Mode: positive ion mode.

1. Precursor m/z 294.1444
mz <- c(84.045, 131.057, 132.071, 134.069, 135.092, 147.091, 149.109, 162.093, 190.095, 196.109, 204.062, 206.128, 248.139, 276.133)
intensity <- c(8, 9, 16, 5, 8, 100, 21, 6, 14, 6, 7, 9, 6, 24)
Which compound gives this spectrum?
C14H20N3O4+; most likely C14H19N3O4 as [M+H]+. No structure assigned. It comes off at 201 s.
Assigned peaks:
- 84.045 C4H6NO+
- 135.092 C8H11N2+
- 147.091 C9H11N2+
- 149.109 C9H13N2+
- 196.109 C9H14N3O2+ (loss of C5H6O2)
- 206.128 C11H16N3O+ (loss of C3H4O3)
- 248.139 C13H18N3O2+ (loss of CH2O2)
- 276.133 C14H18N3O3+ (loss of H2O)

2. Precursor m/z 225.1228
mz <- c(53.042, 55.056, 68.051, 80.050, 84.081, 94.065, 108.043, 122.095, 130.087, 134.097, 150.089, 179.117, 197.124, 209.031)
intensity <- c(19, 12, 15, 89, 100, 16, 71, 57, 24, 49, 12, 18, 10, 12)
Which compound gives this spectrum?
C11H17N2O3+; most likely C11H16N2O3 as [M+H]+. No structure assigned. It comes off at 200 s.
Assigned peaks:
- 80.050 C5H6N+
- 84.081 C5H10N+
- 94.065 C6H8N+
- 122.095 C8H12N+
- 130.087 C6H12NO2+ (loss of C5H5NO)
- 134.097 C9H12N+ (loss of C2H5NO3)
- 179.117 C10H15N2O+ (loss of CH2O2)

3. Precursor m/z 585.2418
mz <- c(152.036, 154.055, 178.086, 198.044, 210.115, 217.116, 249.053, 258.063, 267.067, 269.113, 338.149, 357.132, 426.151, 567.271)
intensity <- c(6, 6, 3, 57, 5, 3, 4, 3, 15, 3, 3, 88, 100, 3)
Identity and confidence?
The ion is C26H33N8O8+. This ion alone may not settle the call. It comes off at 200 s.
Assigned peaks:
- 426.151 C19H20N7O5+

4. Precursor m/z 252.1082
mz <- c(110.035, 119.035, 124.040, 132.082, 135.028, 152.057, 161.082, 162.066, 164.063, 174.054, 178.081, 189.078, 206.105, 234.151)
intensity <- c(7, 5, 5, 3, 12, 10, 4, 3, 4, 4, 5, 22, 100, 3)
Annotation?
C10H14N5O3+; most likely C10H13N5O3 as [M+H]+. No structure assigned. Class: Carboxylic acids and derivatives. It comes off at 200 s.
Assigned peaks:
- 110.035 C4H4N3O+
- 119.035 C5H3N4+
- 124.040 C6H6NO2+
- 152.057 C5H6N5O+
- 161.082 C8H9N4+ (loss of C2H5NO3)
- 189.078 C9H9N4O+ (loss of CH5NO2)
- 206.105 C9H12N5O+ (loss of CH2O2)

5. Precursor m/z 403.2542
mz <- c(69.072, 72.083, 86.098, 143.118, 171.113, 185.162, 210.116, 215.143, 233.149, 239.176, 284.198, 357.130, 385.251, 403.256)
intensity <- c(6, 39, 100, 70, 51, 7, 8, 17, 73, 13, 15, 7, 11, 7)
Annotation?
C18H35N4O6+; most likely C18H34N4O6 as [M+H]+. No structure assigned. Class: Polypeptides. It comes off at 199 s.
Assigned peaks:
- 86.098 C5H12N+
- 143.118 C7H15N2O+
- 171.113 C8H15N2O2+
- 215.143 C15H19O+
- 233.149 C10H21N2O4+
- 239.176 C13H23N2O2+
- 284.198 C14H26N3O3+
- 403.256 precursor

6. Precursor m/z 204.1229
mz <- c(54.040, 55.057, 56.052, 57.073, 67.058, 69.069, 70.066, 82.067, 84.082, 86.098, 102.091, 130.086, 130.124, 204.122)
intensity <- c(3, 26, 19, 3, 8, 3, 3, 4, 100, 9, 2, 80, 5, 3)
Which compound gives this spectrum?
The ion is C9H18NO4+. Class: Carboxylic acids and derivatives. It comes off at 197 s.
Assigned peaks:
- 84.082 C5H10N+
- 130.086 C6H12NO2+ (loss of C3H6O2)
- 204.122 precursor

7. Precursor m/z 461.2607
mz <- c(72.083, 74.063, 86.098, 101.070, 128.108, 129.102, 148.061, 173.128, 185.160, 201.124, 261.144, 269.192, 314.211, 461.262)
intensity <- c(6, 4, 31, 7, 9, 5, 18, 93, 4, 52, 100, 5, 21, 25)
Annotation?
C20H37N4O8+; most likely C20H36N4O8 as [M+H]+. No structure assigned. It comes off at 198 s.
Assigned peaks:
- 101.070 C4H9N2O+
- 129.102 C6H13N2O+
- 148.061 C5H10NO4+
- 173.128 C8H17N2O2+
- 201.124 C9H17N2O3+
- 261.144 C11H21N2O5+
- 461.262 precursor

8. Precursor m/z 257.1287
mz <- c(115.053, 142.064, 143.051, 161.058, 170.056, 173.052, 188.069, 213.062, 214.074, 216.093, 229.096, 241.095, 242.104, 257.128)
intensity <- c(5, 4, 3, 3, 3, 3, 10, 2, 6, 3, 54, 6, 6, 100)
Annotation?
The ion is C15H17N2O2+. It comes off at 197 s.
Assigned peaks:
- 142.064 C10H8N+
- 188.069 C11H10NO2+ (loss of C4H7N)
- 229.096 C13H13N2O2+ (loss of C2H4)
- 241.095 C14H13N2O2+ (loss of CH4)
- 257.128 precursor

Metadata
Source given for the study: vinegar
Acquired on: Agilent 5977B,  TripleTOF5600
Sample metadata: material: commercial vinegar
Data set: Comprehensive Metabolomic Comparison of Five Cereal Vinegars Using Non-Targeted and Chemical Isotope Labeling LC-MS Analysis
Keywords: GC-MS, LC-MS
Accession: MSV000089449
